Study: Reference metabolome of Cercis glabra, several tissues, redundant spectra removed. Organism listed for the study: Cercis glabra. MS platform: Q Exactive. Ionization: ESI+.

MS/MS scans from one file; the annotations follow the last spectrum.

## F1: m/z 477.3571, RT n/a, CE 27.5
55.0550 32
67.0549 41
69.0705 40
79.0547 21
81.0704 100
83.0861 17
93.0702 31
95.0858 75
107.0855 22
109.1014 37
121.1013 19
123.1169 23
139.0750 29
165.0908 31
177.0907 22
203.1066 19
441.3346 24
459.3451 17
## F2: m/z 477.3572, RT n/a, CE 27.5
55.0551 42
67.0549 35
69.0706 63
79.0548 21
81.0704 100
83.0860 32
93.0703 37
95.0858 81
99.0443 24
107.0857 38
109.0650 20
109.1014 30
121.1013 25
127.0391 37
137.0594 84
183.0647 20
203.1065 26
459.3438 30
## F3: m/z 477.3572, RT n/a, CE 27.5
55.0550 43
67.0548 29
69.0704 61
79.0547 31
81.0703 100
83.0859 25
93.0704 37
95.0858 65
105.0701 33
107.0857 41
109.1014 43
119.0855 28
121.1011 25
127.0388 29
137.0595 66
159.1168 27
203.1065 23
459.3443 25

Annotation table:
F1 (477.3571): Composition C29H49O5+; not identified further. Estimated probability 0.91.
Assigned peaks: 203.1066 C13H15O2+; 177.0907 C11H13O2+; 165.0908 C10H13O2+; 139.0750 C8H11O2+; 123.1169 C9H15+; 121.1013 C9H13+; 109.1014 C8H13+; 107.0855 C8H11+; 95.0858 C7H11+; 93.0702 C7H9+; 83.0861 C6H11+; 81.0704 C6H9+; 79.0547 C6H7+; 69.0705 C5H9+; 67.0549 C5H7+; 55.0550 C4H7+
F2 (477.3572): Composition C29H49O5+; not identified further. Estimated probability 0.97.
Assigned peaks: 203.1065 C13H15O2+; 183.0647 C9H11O4+; 137.0594 C8H9O2+; 127.0391 C6H7O3+; 121.1013 C9H13+; 109.1014 C8H13+; 109.0650 C7H9O+; 107.0857 C8H11+; 99.0443 C5H7O2+; 95.0858 C7H11+; 93.0703 C7H9+; 83.0860 C6H11+; 81.0704 C6H9+; 79.0548 C6H7+; 69.0706 C5H9+; 67.0549 C5H7+; 55.0551 C4H7+
F3 (477.3572): Composition C29H49O5+; not identified further.
Assigned peaks: 203.1065 C13H15O2+; 159.1168 C12H15+; 137.0595 C8H9O2+; 127.0388 C6H7O3+; 121.1011 C9H13+; 119.0855 C9H11+; 109.1014 C8H13+; 107.0857 C8H11+; 105.0701 C8H9+; 95.0858 C7H11+; 93.0704 C7H9+; 83.0859 C6H11+; 81.0703 C6H9+; 79.0547 C6H7+; 69.0704 C5H9+; 67.0548 C5H7+; 55.0550 C4H7+
